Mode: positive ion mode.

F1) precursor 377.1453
377.1444	999	C17H21N4O6+ (precursor)
243.0872	728	C12H11N4O2+
216.0764	162	C11H10N3O2+
200.0812	44	C11H10N3O+
198.0658	61	C11H8N3O+
172.0867	288	C10H10N3+
99.0439	51	C5H7O2+
81.0334	33	C5H5O+
75.0442	31	C3H7O2+
71.0492	34	C4H7O+
71.0126	30	C3H3O2+
69.0334	145	C4H5O+
61.0286	41	C2H5O2+
57.0337	95	C3H5O+
Assignment: Level 2: Riboflavin | C17H20N4O6 | [M+H]+ | Cc1cc2nc3c(O)nc(=O)nc-3n(CC(O)C(O)C(O)CO)c2cc1C. It comes off at 3.7 min.

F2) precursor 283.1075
283.1071	214	C16H15N2O3+ (precursor)
237.1228	32
188.0704	999	C11H10NO2+
170.0597	66	C11H8NO+
146.0599	682	C9H8NO+
144.0807	199	C10H10N+
143.0728	45
142.0650	33
134.0962	67
118.0650	287	C8H8N+
96.0441	126	C5H6NO+
86.0966	30
84.0806	53
81.0697	30
Assignment: Ion formula C16H15N2O3+; adduct and structure open. Confidence 0.94. It comes off at 3.7 min.
Candidates for C16H15N2O3 [M]+, with the chance of each: 0.23 O=C(O)C(Cc1c[nH]c2ccccc12)[n+]1cccc(O)c1 (in silico) | 0.77 other

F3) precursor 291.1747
291.1710	351	C13H27N2O3S+ (precursor)
278.0579	21
157.1086	29
132.0840	999	C6H14NS+
131.1288	30
114.1024	23
98.0599	42	C5H8NO+
84.0807	801	C5H10N+
72.0807	50	C4H10N+
70.0651	44	C4H8N+
61.0107	174	C2H5S+
Assignment: C13H27N2O3S+; most likely C13H26N2O3S as [M+H]+. No structure assigned. Likely class: Carboxylic acids and derivatives. Confidence 0.98. It comes off at 3.7 min.

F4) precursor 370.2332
370.2330	824	C18H32N3O5+ (precursor)
324.2274	155	C17H30N3O3+
156.0766	171	C6H10N3O2+
112.0868	53	C5H10N3+
111.0551	23
110.0712	999	C5H8N3+
95.0853	21
95.0602	111	C5H7N2+
93.0446	49	C5H5N2+
83.0602	99	C4H7N2+
70.0651	33
Assignment: Ion formula probably C18H32N3O5+. Likely class: Carboxylic acids and derivatives. Confidence 0.84. It comes off at 3.7 min.

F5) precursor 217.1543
217.1543	46	C10H21N2O3+ (precursor)
173.0808	55
157.1341	104	C8H17N2O+
155.0701	61
146.1174	839	C7H16NO2+
144.0808	51
111.0441	41	C6H7O2+
101.0598	36
93.0698	29
86.0963	999	C5H12N+
83.0490	37
72.0807	84	C4H10N+
70.0650	31
55.0544	52	C4H7+
Assignment: C10H21N2O3+; most likely C10H20N2O3 as [M+H]+. No structure assigned. Likely class: Carboxylic acids and derivatives. Confidence 0.98. It comes off at 3.7 min.

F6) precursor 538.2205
458.2643	999	C25H36N3O5+
294.2177	117	C16H28N3O2+
277.1913	57	C16H25N2O2+
222.1119	340	C12H16NO3+
221.1278	45	C12H17N2O2+
206.1173	389	C12H16NO2+
165.0544	88	C9H9O3+
123.0439	133	C7H7O2+
112.1119	47	C7H14N+
107.0489	236	C7H7O+
86.0964	44	C5H12N+
84.0806	92	C5H10N+
72.0807	649	C4H10N+
70.0651	133	C4H8N+
Assignment: C25H36N3O8S+; most likely C25H35N3O8S as [M+H]+. No structure assigned. Confidence 0.95. It comes off at 3.7 min.

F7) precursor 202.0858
202.0855	215	C12H12NO2+ (precursor)
184.0754	26
170.0595	114	C11H8NO+
160.0755	999	C10H10NO+
156.1387	22
156.0800	26
145.0522	71
144.0443	46	C9H6NO+
143.0732	106	C10H9N+•
142.0645	43	C10H8N+
117.0568	36
115.0542	34
88.0392	29
Assignment: Ion formula C12H12NO2+; adduct and structure open. Likely class: Indoles and derivatives. Confidence 1.00. It comes off at 3.8 min.

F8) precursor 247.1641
247.1647	246	C11H23N2O4+ (precursor)
229.1551	53	C11H21N2O3+
187.1436	201	C9H19N2O2+
146.1175	751	C7H16NO2+
129.0693	40
105.0699	54
98.9841	76
95.0850	37
87.0997	77
86.0963	999	C5H12N+
84.0443	85	C4H6NO+
74.0599	790	C3H8NO+
58.0653	61	C3H8N+
56.0496	164	C3H6N+
Assignment: Level 3: related to the [M+H]+ ion of Thr-Ile, CCC(C)C(NC(=O)C(N)C(C)O)C(=O)O, with +CH2 (+14.0157 Da). Likely C11H22N2O4, observed as [M+H]+. Likely change: one more CH2 (methylated form or homolog). Treat the relationship as a lead only. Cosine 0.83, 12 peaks. It comes off at 3.8 min.

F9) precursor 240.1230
240.1224	999	C12H18NO4+ (precursor)
236.8189	17
222.1118	40	C12H16NO3+
194.1172	573	C11H16NO2+
179.0931	16
175.8846	17
152.0702	98	C8H10NO2+
144.0803	16
138.0549	129	C7H8NO2+
126.0548	278	C6H8NO2+
125.0591	29	C7H9O2+
125.0466	24
124.0393	23
69.0698	34	C5H9+
Assignment: C12H18NO4+; most likely C12H17NO4 as [M+H]+. No structure assigned. Likely class: Carboxylic acids and derivatives. Confidence 0.98. It comes off at 3.8 min.
Candidates for C12H17NO4 [M+H]+, with the chance of each: 0.14 Cc1c(O)c(=O)ccn1C(CC(C)C)C(=O)O | 0.10 Cc1cc(O)cc(=O)n1C(CC(C)C)C(=O)O | 0.04 CCC(C)C(C(=O)O)n1ccc(=O)c(O)c1C | 0.72 other

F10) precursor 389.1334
389.1311	61	C19H21N2O7+ (precursor)
224.0550	999	C10H10NO5+
178.0497	137	C9H8NO3+
164.0341	760	C8H6NO3+
152.0703	46	C8H10NO2+
150.0547	107	C8H8NO2+
136.0392	189	C7H6NO2+
126.0550	77	C6H8NO2+
122.0599	42	C7H8NO+
120.0808	28
86.0963	58	C5H12N+
84.0807	72	C5H10N+
72.0807	42	C4H10N+
70.0652	51	C4H8N+
Assignment: C19H21N2O7+; most likely C19H20N2O7 as [M+H]+. No structure assigned. Likely class: Carboxylic acids and derivatives. Confidence 0.96. It comes off at 3.8 min.

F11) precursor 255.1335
255.1337	999	C12H19N2O4+ (precursor)
209.1284	89	C11H17N2O2+
191.1177	653	C11H15N2O+
149.0709	82	C8H9N2O+
135.0551	373	C7H7N2O+
125.0959	63	C8H13O+
123.0552	104	C6H7N2O+
107.0855	46	C8H11+
107.0492	46	C7H7O+
91.0539	49	C7H7+
84.0806	136	C5H10N+
81.0697	51	C6H9+
69.0699	147	C5H9+
55.0180	47	C3H3O+
Assignment: Ion formula C12H19N2O4+; adduct and structure open. Confidence 0.98. It comes off at 3.8 min.

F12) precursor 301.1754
301.1762	33	C14H25N2O5+ (precursor)
283.1074	32
215.1382	26
195.0918	54
184.0966	292	C9H14NO3+
156.1017	358	C8H14NO2+
86.0962	25
84.0806	35
70.0651	999	C4H8N+
Assignment: C14H25N2O5+; most likely C14H24N2O5 as [M+H]+. No structure assigned. Likely class: Carboxylic acids and derivatives. Confidence 0.96. It comes off at 3.8 min.
Candidates for C14H24N2O5 [M+H]+, with the chance of each: 0.13 CC(O)CC(=O)N1CCCC1C(=O)NC(C(=O)O)C(C)C (in silico) | 0.87 other

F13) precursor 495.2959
495.2957	999	C28H39N4O4+ (precursor)
466.2699	104	C27H36N3O4+
421.2110	71	C25H29N2O4+
271.0964	64	C16H15O4+
253.0849	86	C16H13O3+
225.0906	268	C15H13O2+
213.0908	70	C14H13O2+
155.1176	194	C8H15N2O+
113.0709	67	C5H9N2O+
112.1119	312	C7H14N+
100.0755	216	C5H10NO+
98.0964	74	C6H12N+
84.0807	280	C5H10N+
58.0653	63	C3H8N+
Assignment: C28H39N4O4+; most likely C28H38N4O4 as [M+H]+. No structure assigned. Likely class: Macrolactams. Confidence 0.97. It comes off at 3.8 min.
Candidates for C28H38N4O4 [M+H]+, with the chance of each: 0.17 O=C1CC2NCCCNCCCCN(CCCN1)C(=O)CCc1ccc(O)c(c1)Oc1ccc2cc1 (in silico) | 0.03 O=C1CC2NCCCNCCCCN(CCCN1)C(=O)C(Cc1ccc(O)cc1)c1cc2ccc1O (in silico) | 0.80 other

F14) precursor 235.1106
235.1110	999	C9H19N2O3S+ (precursor)
158.0811	777	C7H12NO3+
149.0742	970	C5H13N2OS+
140.0704	135	C7H10NO2+
132.0475	150	C5H10NOS+
131.0636	201	C5H11N2S+
116.0705	201	C5H10NO2+
105.0700	103	C8H9+
102.0370	347	C4H8NS+
87.0439	207	C4H7O2+
78.0370	381	C2H8NS+
72.0443	229	C3H6NO+
69.0334	151	C4H5O+
61.0107	168	C2H5S+
Assignment: C9H19N2O3S+; most likely C9H18N2O3S as [M+H]+. No structure assigned. Confidence 0.93. It comes off at 3.8 min.
Candidates for C9H18N2O3S [M+H]+, with the chance of each: 0.13 CC(O)CC(=O)NCCC(=O)NCCS (in silico) | 0.87 other

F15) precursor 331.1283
331.1287	703	C17H19N2O5+ (precursor)
313.1175	112	C17H17N2O4+
270.1117	106	C16H16NO3+
268.0963	547	C16H14NO3+
240.1009	198	C15H14NO2+
202.0497	102	C11H8NO3+
185.1646	137
174.0551	162	C10H8NO2+
132.0443	123	C8H6NO+
130.0861	110	C6H12NO2+
86.0963	444	C5H12N+
84.0807	999	C5H10N+
72.0807	250	C4H10N+
70.0650	119	C4H8N+
Assignment: Ion formula probably C17H19N2O5+. Another ion of the same compound would help confirm this. Confidence 0.68. It comes off at 3.8 min.

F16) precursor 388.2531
371.2264	439	C16H35O9+
371.1786	26
327.1991	32
283.1739	28
221.1383	37
177.1119	211	C8H17O4+
133.0858	519	C6H13O3+
114.0665	29
89.0596	999	C4H9O2+
87.0440	39
86.0963	49
84.0807	47
72.0806	25
70.0650	39
Assignment: [M+NH4]+ of C16H34O9: Octaethylene glycol, OCCOCCOCCOCCOCCOCCOCCOCCO. Likely class: Organooxygen compounds. Confidence 0.90. It comes off at 3.8 min.
Candidates for C16H34O9 [M+NH4]+, with the chance of each: 0.90 Octaethylene glycol, OCCOCCOCCOCCOCCOCCOCCOCCO | 0.10 other

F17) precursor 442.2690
442.2690	999	C25H36N3O4+ (precursor)
425.2413	82	C25H33N2O4+
277.1906	54	C16H25N2O2+
276.2070	50	C16H26N3O+
220.1336	45	C13H18NO2+
206.1173	788	C12H16NO2+
205.1334	164	C12H17N2O+
149.0595	90	C9H9O2+
112.1119	49	C7H14N+
107.0490	610	C7H7O+
86.0962	53	C5H12N+
84.0806	54	C5H10N+
72.0807	633	C4H10N+
70.0651	93	C4H8N+
Assignment: C25H36N3O4+; most likely C25H35N3O4 as [M+H]+. No structure assigned. Likely class: Phenols. Confidence 0.98. It comes off at 3.8 min.
Candidates for C25H35N3O4 [M+H]+, with the chance of each: 0.17 NCCCCN(CCCNC(=O)CCc1ccc(O)cc1)C(=O)CCc1ccc(O)cc1 (in silico) | 0.03 O=C(CCc1ccc(O)cc1)NCCCCNCCCNC(=O)CCc1ccc(O)cc1 (in silico) | 0.80 other

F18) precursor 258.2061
258.2060	999	C14H28NO3+ (precursor)
240.1954	487	C14H26NO2+
222.1850	151	C14H24NO+
109.1014	14
107.0855	13
95.0854	67	C7H11+
93.0696	15
81.0698	83	C6H9+
79.0541	19
70.0651	137	C4H8N+
69.0699	31	C5H9+
67.0542	36	C5H7+
58.0652	28	C3H8N+
55.0544	24	C4H7+
Assignment: C14H28NO3+; most likely C14H27NO3 as [M+H]+. No structure assigned. Likely class: Fatty Acyls. Confidence 0.99. It comes off at 3.8 min.
Candidates for C14H27NO3 [M+H]+, with the chance of each: 0.46 CC1NC(CCCCCCCC(=O)O)CCC1O | 0.54 other

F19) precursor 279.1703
279.1703	83	C15H23N2O3+ (precursor)
204.0441	24
166.0858	52	C9H12NO2+
149.0234	75	C8H5O3+
124.0867	29
120.0807	434	C8H10N+
114.0663	38
86.0963	999	C5H12N+
69.0699	102	C5H9+
Assignment: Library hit: H-Leu-Phe-OH; C15H22N2O3; [M+H]+; CC(C)CC(N)C(=O)NC(Cc1ccccc1)C(=O)O. Regioisomers cannot be ruled out by MS2. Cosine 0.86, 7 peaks. It comes off at 3.9 min.

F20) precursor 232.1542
214.1434	999	C11H20NO3+
196.1329	486	C11H18NO2+
125.0960	56	C8H13O+
124.1119	96	C8H14N+
107.0854	68	C8H11+
97.1010	129	C7H13+
86.0963	31
83.0854	71	C6H11+
81.0695	69	C6H9+
79.0540	67	C6H7+
70.0651	64	C4H8N+
67.0541	36
62.0601	368	C2H8NO+
55.0544	156	C4H7+
Assignment: Ion formula C11H22NO4+; adduct and structure open. Likely class: Hydroxy acids and derivatives. Confidence 1.00. It comes off at 3.9 min.

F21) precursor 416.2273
381.1899	999	C20H29O7+
363.1798	391	C20H27O6+
345.1680	363	C20H25O5+
317.1756	338
289.1797	201	C18H25O3+
271.1680	393	C18H23O2+
119.0855	231	C9H11+
109.1012	207	C8H13+
95.0857	155	C7H11+
86.0963	253
84.0806	152
81.0697	157	C6H9+
72.0806	164
70.0651	329
Assignment: Ion formula C20H34NO8+; adduct and structure open. Likely class: Carboxylic acids and derivatives. Confidence 0.91. It comes off at 3.9 min.

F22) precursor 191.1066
191.1063	577	C12H15O2+ (precursor)
173.0963	133	C12H13O+
163.1115	334	C11H15O+
149.0956	173	C10H13O+
149.0741	258
145.1009	421	C11H13+
131.0854	999	C10H11+
120.0476	335
119.0854	151	C9H11+
114.0549	457
103.0210	400
93.0697	146	C7H9+
79.0541	145	C6H7+
72.0443	194
Assignment: Ion formula C12H15O2+; adduct and structure open. Possibly formed in the source. Confidence 1.00. It comes off at 3.9 min.

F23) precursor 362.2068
362.2081	94	C19H28N3O4+ (precursor)
263.1385	267	C14H19N2O3+
247.1436	478	C14H19N2O2+
230.1172	112	C14H16NO2+
202.1225	49	C13H16NO+
201.1383	130	C13H17N2+
131.0489	70	C9H7O+
120.0806	999	C8H10N+
116.0705	452	C5H10NO2+
114.0552	39
103.0542	48	C8H7+
100.0755	166	C5H10NO+
70.0650	236	C4H8N+
56.0497	42	C3H6N+
Assignment: C19H28N3O4+; most likely C19H27N3O4 as [M+H]+. No structure assigned. Likely class: Carboxylic acids and derivatives. Confidence 1.00. It comes off at 3.9 min.
Candidates for C19H27N3O4 [M+H]+, with the chance of each: 0.17 NCCCCC(=O)NC(Cc1ccccc1)C(=O)N1CCCC1C(=O)O (in silico) | 0.04 Val-Phe-Pro, CC(C)C(N)C(=O)NC(Cc1ccccc1)C(=O)N1CCCC1C(=O)O | 0.79 other

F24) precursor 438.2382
438.2378	421	C25H32N3O4+ (precursor)
421.2103	27	C25H29N2O4+
292.2015	277	C16H26N3O2+
275.1750	71	C16H23N2O2+
274.1908	53	C16H24N3O+
221.1283	42	C12H17N2O2+
218.1175	23
204.1017	501	C12H14NO2+
203.1175	44	C12H15N2O+
147.0439	999	C9H7O2+
119.0490	227	C8H7O+
112.1118	22
72.0807	232	C4H10N+
Assignment: Formula C25H31N3O4, ion [M+H]+. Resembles Dicoumaroyl Spermidine (O=C(C=Cc1ccc(O)cc1)NCCCCNCCCNC(=O)C=Cc1ccc(O)cc1) but not peak for peak; possibly an isomer. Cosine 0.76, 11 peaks. It comes off at 3.9 min.

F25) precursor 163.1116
163.1115	999	C11H15O+ (precursor)
145.1008	186	C11H13+
145.0479	157
135.1165	365	C10H15+
121.1011	111	C9H13+
119.0854	348	C9H11+
117.0699	136	C9H9+
117.0526	150
107.0855	226	C8H11+
107.0491	87	C7H7O+
93.0698	326	C7H9+
81.0699	85	C6H9+
79.0541	270	C6H7+
67.0543	95	C5H7+
Assignment: Ion formula C11H15O+; adduct and structure open. Confidence 1.00. It comes off at 3.9 min.

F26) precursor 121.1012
121.1011	999	C9H13+ (precursor)
105.0698	58	C8H9+
105.0448	31
103.0541	62
95.0489	80
93.0698	812	C7H9+
91.0662	23
80.0617	16
79.0541	657	C6H7+
67.0542	344	C5H7+
55.0544	70	C4H7+
55.0181	21
53.0388	18
Assignment: Ion formula C9H13+; adduct and structure open. Confidence 1.00. It comes off at 3.9 min.

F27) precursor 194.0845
148.1200	42
147.1165	41
135.0439	197
134.1044	106
133.1010	117
132.0476	999	C5H10NOS+
107.0489	27
106.0320	318	C3H8NOS+
105.0697	36
89.0595	63	C4H9O2+
88.0214	219	C3H6NS+
72.0443	967	C3H6NO+
59.0493	46	C3H7O+
58.0652	42	C3H8N+
Assignment: C7H16NO3S+; most likely C7H15NO3S as [M+H]+. No structure assigned. Confidence 0.93. It comes off at 4.0 min.
Candidates for C7H15NO3S [M+H]+, with the chance of each: 0.10 CN(C)C(=S)OCCOCCO (in silico) | 0.03 CC(OCCO)SC(=O)N(C)C (in silico) | 0.87 other

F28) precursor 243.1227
243.1209	47	C12H19O5+ (precursor)
225.1116	166	C12H17O4+
207.1013	166	C12H15O3+
189.0911	113	C12H13O2+
179.1064	647	C11H15O2+
165.0908	388	C10H13O2+
161.0960	290	C11H13O+
147.0799	62	C10H11O+
137.0960	290	C9H13O+
133.1010	223	C10H13+
125.0592	74	C7H9O2+
119.0854	999	C9H11+
117.0698	85	C9H9+
105.0698	66	C8H9+
Assignment: Ion formula C12H19O5+; adduct and structure open. Confidence 1.00. It comes off at 4.0 min.

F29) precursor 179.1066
179.1064	191	C11H15O2+ (precursor)
161.0960	100	C11H13O+
137.0960	125	C9H13O+
133.1011	256	C10H13+
119.0855	999	C9H11+
117.0697	58	C9H9+
105.0698	72	C8H9+
79.0542	32
Assignment: Ion formula C11H15O2+; adduct and structure open. Confidence 1.00. It comes off at 4.0 min.

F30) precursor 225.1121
189.0908	61	C12H13O2+
179.1064	356	C11H15O2+
165.0909	272	C10H13O2+
161.0959	244	C11H13O+
147.0802	48	C10H11O+
137.0960	288	C9H13O+
133.1010	208	C10H13+
125.0596	64	C7H9O2+
119.0855	999	C9H11+
117.0698	91	C9H9+
105.0698	73	C8H9+
93.0698	77	C7H9+
79.0541	51	C6H7+
67.0542	43	C5H7+
Assignment: Ion formula C12H17O4+; adduct and structure open. Confidence 1.00. It comes off at 4.0 min.

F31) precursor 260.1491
243.1223	245	C12H19O5+
225.1118	705	C12H17O4+
207.1017	204	C12H15O3+
189.0907	94	C12H13O2+
179.1065	788	C11H15O2+
165.0909	495	C10H13O2+
161.0960	256	C11H13O+
147.0804	58	C10H11O+
137.0961	295	C9H13O+
133.1012	221	C10H13+
125.0598	49	C7H9O2+
119.0854	999	C9H11+
117.0698	57	C9H9+
91.0642	48
Assignment: Ion formula C12H22NO5+; adduct and structure open. Confidence 1.00. It comes off at 4.0 min.

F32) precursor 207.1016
207.1009	268	C12H15O3+ (precursor)
189.0910	326	C12H13O2+
179.1065	230	C11H15O2+
163.1116	138	C11H15O+
161.0960	999	C11H13O+
147.0803	96	C10H11O+
143.0853	185	C11H11+
133.1011	341	C10H13+
125.0596	261
119.0855	760	C9H11+
117.0698	247	C9H9+
105.0698	356	C8H9+
93.0697	94	C7H9+
79.0541	160	C6H7+
Assignment: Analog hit: 2-Methyl-3-methoxy-4-phenylbutyric acid | COC(Cc1ccccc1)C(C)C(=O)O | [M+H]+ | delta -2.0157 | -H2. Likely C12H14O3, observed as [M+H]+. The scaffold is a hypothesis. May be an in-source fragment of F28. It comes off at 4.0 min.

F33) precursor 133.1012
133.1011	999	C10H13+ (precursor)
131.0851	48
105.0698	960	C8H9+
103.0543	20
88.0212	37
87.0996	98
79.0541	77	C6H7+
73.0476	174
73.0413	22
72.0443	166
67.0543	106	C5H7+
55.0544	67	C4H7+
53.0568	21
Assignment: Ion formula C10H13+; adduct and structure open. Possibly formed in the source. Confidence 1.00. It comes off at 4.0 min.

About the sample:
Organism or sample type: Mus musculus
MS platform: Q Exactive
Sample: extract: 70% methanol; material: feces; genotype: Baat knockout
Dataset: BAAT knockout mouse metabolome
Tags: Mouse, bile acid, BAAT
MassIVE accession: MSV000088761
